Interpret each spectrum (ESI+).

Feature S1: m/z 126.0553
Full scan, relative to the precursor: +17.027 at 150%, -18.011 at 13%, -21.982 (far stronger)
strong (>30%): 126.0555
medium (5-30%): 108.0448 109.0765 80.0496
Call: The ion is C6H8NO2+. Estimated probability 0.99. Retention time: 13.7 min. Energy setting: 40.
Peak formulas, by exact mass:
126.0555 C6H8NO2+ precursor
108.0448 C6H6NO+ loss of H2O
80.0496 C5H6N+ loss of CH2O2
Ranked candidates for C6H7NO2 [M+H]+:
0.08 4-(hydroxymethyl)-1H-pyrrole-2-carbaldehyde, O=Cc1cc(CO)c[nH]1
0.04 6-(hydroxymethyl)pyridin-3-ol, OCc1ccc(O)cn1
0.88 not listed

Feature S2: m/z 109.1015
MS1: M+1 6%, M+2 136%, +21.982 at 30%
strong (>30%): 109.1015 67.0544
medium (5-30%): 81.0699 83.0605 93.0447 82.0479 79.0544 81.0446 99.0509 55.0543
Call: The ion is C8H13+. Estimated probability 1.00. Retention time: 13.6 min. Energy setting: 40.
Peak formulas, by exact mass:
109.1015 C8H13+ precursor
81.0699 C6H9+ loss of C2H4
79.0544 C6H7+ loss of C2H6
67.0544 C5H7+ loss of C3H6
55.0543 C4H7+ loss of C4H6

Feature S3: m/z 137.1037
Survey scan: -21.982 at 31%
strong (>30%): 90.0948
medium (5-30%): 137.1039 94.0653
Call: Unknown. Retention time: 13.6 min. Energy setting: 40.

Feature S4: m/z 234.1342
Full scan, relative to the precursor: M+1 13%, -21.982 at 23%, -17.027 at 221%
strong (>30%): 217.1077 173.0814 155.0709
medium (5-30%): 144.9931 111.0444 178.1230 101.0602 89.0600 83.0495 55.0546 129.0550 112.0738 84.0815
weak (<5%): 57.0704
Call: The ion is C10H20NO5+. Estimated probability 1.00. Retention time: 13.7 min. Energy setting: 40.
Peak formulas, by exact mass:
217.1077 C10H17O5+ loss of NH3
173.0814 C8H13O4+ loss of C2H7NO
155.0709 C8H11O3+ loss of C2H9NO2
129.0550 C6H9O3+
111.0444 C6H7O2+
101.0602 C5H9O2+
89.0600 C4H9O2+
83.0495 C5H7O+
57.0704 C4H9+
55.0546 C4H7+

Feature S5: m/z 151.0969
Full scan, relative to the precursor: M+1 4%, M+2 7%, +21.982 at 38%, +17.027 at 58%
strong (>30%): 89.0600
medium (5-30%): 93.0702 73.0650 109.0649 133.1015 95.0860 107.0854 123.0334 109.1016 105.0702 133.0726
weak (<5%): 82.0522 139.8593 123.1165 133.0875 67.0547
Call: C6H15O4+; most likely C6H14O4 as [M+H]+. No structure assigned. Estimated probability 0.99. Retention time: 13.6 min. Energy setting: 40.
Peak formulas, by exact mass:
89.0600 C4H9O2+ loss of C2H6O2
73.0650 C4H9O+ loss of C2H6O3
67.0547 C5H7+ loss of CH8O4
Ranked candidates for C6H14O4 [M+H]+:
0.51 Triethylene glycol, OCCOCCOCCO
0.49 not listed

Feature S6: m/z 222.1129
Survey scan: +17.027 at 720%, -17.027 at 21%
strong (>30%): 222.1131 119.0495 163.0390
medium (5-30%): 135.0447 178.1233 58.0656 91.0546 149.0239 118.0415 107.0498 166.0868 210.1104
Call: C12H16NO3+; most likely C12H16NO3 as [M]+. No structure assigned. Estimated probability 0.76. Retention time: 13.7 min. Energy setting: 40.
Peak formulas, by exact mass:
222.1131 C12H16NO3+ precursor
178.1233 C11H16NO+ loss of CO2
166.0868 C9H12NO2+ loss of C3H4O
163.0390 C9H7O3+ loss of C3H9N
149.0239 C8H5O3+ loss of C4H11N
135.0447 C8H7O2+ loss of C4H9NO
119.0495 C8H7O+
118.0415 C8H6O+•
107.0498 C7H7O+
91.0546 C7H7+
58.0656 C3H8N+
Ranked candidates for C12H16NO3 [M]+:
0.20 C[N+](C)(C)CC(=O)c1ccc(C(=O)O)cc1 (in silico)
0.80 not listed

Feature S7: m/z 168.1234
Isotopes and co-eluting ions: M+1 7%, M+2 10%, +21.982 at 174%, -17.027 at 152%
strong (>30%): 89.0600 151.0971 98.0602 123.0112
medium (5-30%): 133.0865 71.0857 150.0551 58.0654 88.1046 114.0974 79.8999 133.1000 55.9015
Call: The ion is C6H18NO4+. Estimated probability 1.00. Retention time: 13.7 min. Energy setting: 40.
Peak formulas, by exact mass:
151.0971 C6H15O4+ loss of NH3
133.0865 C6H13O3+ loss of H2O + NH3
89.0600 C4H9O2+ loss of C2H9NO2
71.0857 C5H11+ loss of CH7NO4

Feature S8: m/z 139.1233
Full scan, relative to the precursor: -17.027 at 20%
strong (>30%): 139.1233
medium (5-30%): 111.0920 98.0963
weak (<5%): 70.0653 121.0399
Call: The ion is C8H15N2+. Estimated probability 1.00. Retention time: 13.6 min. Energy setting: 40.
Peak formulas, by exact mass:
139.1233 C8H15N2+ precursor
111.0920 C6H11N2+ loss of C2H4
98.0963 C6H12N+ loss of C2H3N
70.0653 C4H8N+ loss of C4H7N

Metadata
Instrument: Thermo Q Exactive HF-X Orbitrap
Run type: pooled QC
Method: positive ion data-dependent MS/MS
Run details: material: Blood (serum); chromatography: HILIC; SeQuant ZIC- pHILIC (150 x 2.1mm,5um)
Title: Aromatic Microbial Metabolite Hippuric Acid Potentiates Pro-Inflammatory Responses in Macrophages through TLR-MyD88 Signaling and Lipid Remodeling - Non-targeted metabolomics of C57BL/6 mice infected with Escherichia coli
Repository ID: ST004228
